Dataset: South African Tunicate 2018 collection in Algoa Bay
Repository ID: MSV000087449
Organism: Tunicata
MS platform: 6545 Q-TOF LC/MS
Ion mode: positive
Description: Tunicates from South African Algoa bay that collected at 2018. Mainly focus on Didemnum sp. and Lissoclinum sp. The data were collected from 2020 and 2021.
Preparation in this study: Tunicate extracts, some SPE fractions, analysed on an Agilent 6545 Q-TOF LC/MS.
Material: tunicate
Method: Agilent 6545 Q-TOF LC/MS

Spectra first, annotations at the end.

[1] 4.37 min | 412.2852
strong (>30%): 72.0444 [C3H6NO+]
medium (5-30%): 57.0327 [C3H5O+] 57.0700 [C4H9+] 105.0688 119.0852 [C9H11+] 123.0799 [C8H11O+] 131.0864 [C10H11+] 135.0798 [C9H11O+] 177.0901 [C11H13O2+] 189.0914 [C12H13O2+] 191.1073 [C12H15O2+] 191.1435 [C13H19O+] 192.1447 222.1475 [C13H20NO2+] 234.1472 311.1660
weak (<5%): 91.0543 [C7H7+] 133.1001 [C10H13+] 135.1160 [C10H15+] 163.1105 166.0857 [C9H12NO2+] 178.0865 [C10H12NO2+] 255.1037
[2] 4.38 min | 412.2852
strong (>30%): 72.0446 [C3H6NO+] 189.0901 [C12H13O2+] 191.1060 [C12H15O2+] 191.1420 [C13H19O+]
medium (5-30%): 55.0538 [C4H7+] 57.0336 [C3H5O+] 57.0707 [C4H9+] 81.0688 105.0702 [C8H9+] 119.0848 [C9H11+] 121.0275 [C7H5O2+] 131.0866 133.1012 [C10H13+] 135.0429 135.0814 135.1156 147.1162 [C11H15+] 163.1112 [C11H15O+] 166.0848 175.0760 [C11H11O2+] 177.0919 [C11H13O2+] 178.0883 190.0947 192.1449 222.1485 [C13H20NO2+] 234.1491 [C14H20NO2+] 311.1635 [C20H23O3+]
weak (<5%): 149.0589 [C9H9O2+] 151.1118 [C10H15O+] 162.1035
[3] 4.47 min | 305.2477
strong (>30%): 95.0854 [C7H11+] 107.0852 [C8H11+] 109.1005 [C8H13+] 121.0994 123.1162 [C9H15+] 135.0799 [C9H11O+] 135.1162 [C10H15+] 143.0845 [C11H11+] 161.1324 [C12H17+] 173.1315 [C13H17+] 231.1717 269.2256 [C20H29+ (2 H2O lost)] 287.2365 [C20H31O+ (H2O lost)] 288.2406
medium (5-30%): 57.0686 81.0686 93.0684 113.0953 [C7H13O+] 120.0892 121.0638 [C8H9O+] 123.0800 [C8H11O+] 125.0947 133.0999 137.0938 145.1020 [C11H13+] 147.1188 151.1102 159.1177 [C12H15+] 165.1261 185.1292 191.1307 199.1456 217.1580 [C15H21O+ (C5H12O lost)] 227.1757 243.2126 271.2310
[4] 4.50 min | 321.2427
strong (>30%): 55.0167 55.0545 [C4H7+] 56.9651 57.0696 [C4H9+] 65.0376 [C5H5+] 67.0526 77.0373 79.0540 [C6H7+] 81.0701 [C6H9+] 93.0693 [C7H9+] 119.0844
medium (5-30%): 53.0374 58.0373 80.0562 83.0512 85.0643 [C5H9O+] 91.0544 [C7H7+] 95.0832 102.0459 [C8H6+•] 107.0865 108.9713 115.0562 118.9203 128.0611 [C10H8+•] 129.1427 132.0524 153.0634 166.0496 166.0754 169.1012 [C13H13+] 170.1091 [C13H14+•] 193.1001 207.0769 258.8431
weak (<5%): 182.0728
[5] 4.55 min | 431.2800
strong (>30%): 335.2360 [C24H31O+ (C2H8O4 lost)] 381.2423 [C25H33O3+ (CH6O2 lost)] 385.2736 [C25H37O3+ (CH2O2 lost)] 431.2792 [precursor]
medium (5-30%): 69.0701 [C5H9+] 71.0855 [C5H11+] 81.0708 [C6H9+] 83.0861 [C6H11+] 89.0592 95.0843 97.1006 [C7H13+] 105.0708 [C8H9+] 107.0850 [C8H11+] 109.1003 [C8H13+] 135.0800 [C9H11O+] 135.1163 [C10H15+] 137.1316 [C10H17+] 145.1006 [C11H13+] 159.0792 165.0907 [C10H13O2+] 173.0962 [C12H13O+] 187.0751 [C12H11O2+] 193.0854 [C11H13O3+] 209.0949 [C15H13O+] 219.1739 [C15H23O+] 247.0978 255.1009 299.2353 [C21H31O+] 353.2475 [C24H33O2+ (C2H6O3 lost)] 363.2330 [C25H31O2+ (CH8O3 lost)] 382.2452 386.2774 399.2522 [C25H35O4+ (CH4O lost)] 400.2582 413.2682 [C26H37O4+ (H2O lost)] 414.2731
[6] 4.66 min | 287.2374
strong (>30%): 67.0547 [C5H7+] 69.0698 [C5H9+] 79.0534 [C6H7+] 81.0691 [C6H9+] 91.0545 [C7H7+] 93.0695 [C7H9+] 105.0701 [C8H9+] 107.0863 [C8H11+] 109.1016 [C8H13+] 117.0690 [C9H9+] 119.0852 [C9H11+] 121.1007 [C9H13+] 142.0773 [C11H10+•] 143.0854 [C11H11+] 145.1008 [C11H13+] 147.1171 [C11H15+]
medium (5-30%): 53.0392 [C4H5+] 55.0542 [C4H7+] 56.0491 57.0332 [C3H5O+] 57.0697 [C4H9+] 71.0488 [C4H7O+] 77.0378 [C6H5+] 82.0729 95.0485 [C6H7O+] 106.0721 129.0690 [C10H9+] 131.0851 [C10H11+] 134.1037 156.0924 [C12H12+•] 157.0997 159.1173 [C12H15+] 160.0861 170.1081 [C13H14+•] 185.1320 [C14H17+] 243.2083
[7] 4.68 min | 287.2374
strong (>30%): 69.0702 [C5H9+] 97.0636 105.0685 107.0849 [C8H11+] 121.1014 [C9H13+] 135.1159 [C10H15+] 145.1009 [C11H13+] 147.1160 [C11H15+] 159.1156 161.1329 [C12H17+] 227.1783 [C17H23+ (C3H8O lost)] 269.2262 [C20H29+ (H2O lost)] 287.2383 [precursor]
medium (5-30%): 67.0552 81.0687 95.0849 [C7H11+] 119.0857 [C9H11+] 122.1038 123.1156 143.0854 [C11H11+] 151.1452 166.1291 185.1314 [C14H17+] 187.1485 [C14H19+] 199.1474 [C15H19+ (C5H12O lost)] 201.1298 203.1414 203.1799 [C15H23+ (C5H8O lost)] 214.1677 218.1642 228.1814 229.1998 243.2124 245.0891 246.1898 270.2296
[8] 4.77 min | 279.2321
strong (>30%): 55.0177 [C3H3O+] 55.0547 [C4H7+] 57.0710 67.0547 [C5H7+] 77.0394 [C6H5+] 91.0529
medium (5-30%): 57.0331 [C3H5O+] 65.0386 [C5H5+] 65.0470 72.0513 79.0536 [C6H7+] 93.0682 98.0679 103.0539 [C8H7+] 107.0827 109.0621 139.0652 153.0457 153.0686 203.0848
weak (<5%): 81.0708 127.8870
[9] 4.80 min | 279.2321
strong (>30%): 55.0181 [C3H3O+] 55.0543 [C4H7+] 67.0547 [C5H7+] 79.0539 [C6H7+] 81.0688 [C6H9+] 93.0693 [C7H9+] 95.0480 122.0849 158.0964 170.0681 173.0503
medium (5-30%): 57.0699 [C4H9+] 65.0390 [C5H5+] 69.0702 [C5H9+] 71.0844 78.0428 81.0336 [C5H5O+] 83.0477 83.0836 94.0727 97.0642 [C6H9O+] 105.0709 109.0997 112.0546 114.9169 122.9970 135.0136 181.1022 183.1148 235.1106 237.1221
weak (<5%): 145.0549
[10] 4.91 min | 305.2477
strong (>30%): 61.0285 [C2H5O2+] 67.0547 [C5H7+] 93.0684 95.0844 107.0838 109.1012 [C8H13+] 121.1006 [C9H13+] 123.1164 [C9H15+] 135.1173 [C10H15+] 163.1468 189.1653 217.1582 [C15H21O+ (C5H12O lost)] 229.1950 [C17H25+ (C3H8O2 lost)] 243.2103 [C18H27+ (C2H6O2 lost)] 245.2258 [C18H29+ (C2H4O2 lost)] 269.2274 [C20H29+ (2 H2O lost)] 287.2369 [C20H31O+ (H2O lost)]
medium (5-30%): 69.0684 71.0484 [C4H7O+] 91.0512 105.0691 [C8H9+] 130.0738 147.0821 157.1006 [C12H13+] 158.1060 161.1336 165.1242 171.1147 175.1466 187.1464 199.1486 213.1632 215.1786 [C16H23+ (C4H10O2 lost)] 244.2124 249.1809 270.2310
[11] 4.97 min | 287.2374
strong (>30%): 55.0546 [C4H7+] 57.0692 [C4H9+] 69.0709 77.0383 [C6H5+] 81.0692 [C6H9+] 95.0856 [C7H11+] 105.0687 109.1008 [C8H13+] 131.0855 [C10H11+] 145.1008 [C11H13+] 157.1009 [C12H13+] 171.1135
medium (5-30%): 58.0641 67.0549 [C5H7+] 79.0544 [C6H7+] 83.0476 88.0745 91.0540 [C7H7+] 93.0685 103.0554 117.0682 119.0845 [C9H11+] 121.1017 [C9H13+] 127.0530 132.0874 133.1011 [C10H13+] 142.0767 [C11H10+•] 145.0641 [C10H9O+] 146.1039 156.0928 [C12H12+•] 159.1172 [C12H15+] 161.1341 163.1474 [C12H19+] 173.1313 200.1538 245.1271
[12] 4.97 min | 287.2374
strong (>30%): 77.0376 [C6H5+] 79.0536 [C6H7+] 83.0483 [C5H7O+] 91.0545 [C7H7+] 105.0699 [C8H9+] 119.0848 [C9H11+] 128.0644 129.0688 130.9082 165.0671
medium (5-30%): 55.0544 [C4H7+] 57.0691 [C4H9+] 69.0702 [C5H9+] 71.0482 [C4H7O+] 80.9739 81.0709 93.0687 95.0477 95.0864 [C7H11+] 103.0517 105.0323 107.0863 [C8H11+] 109.0887 116.0596 141.0725 143.0827 145.1004 [C11H13+] 159.1160 [C12H15+] 166.0717 170.0822 214.0804

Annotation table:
1 (412.2852): Ion C26H38NO3+, likely [M+H]+ of C26H37NO3; structure open.
2 (412.2852): Ion C26H38NO3+, likely [M+H]+ of C26H37NO3; structure open.
3 (305.2477): The ion is C20H33O2+. (p = 1.00)
4 (321.2427): The ion is C20H33O3+. (p = 1.00)
5 (431.2800): The ion is C26H39O5+. (p = 0.97)
6 (287.2374): The ion is C20H31O+.
7 (287.2374): The ion is C20H31O+.
8 (279.2321): The ion is C18H31O2+. (p = 0.98)
9 (279.2321): The ion is C18H31O2+.
10 (305.2477): The ion is C20H33O2+.
11 (287.2374): The ion is C20H31O+. (p = 1.00)
12 (287.2374): The ion is C20H31O+. (p = 1.00)
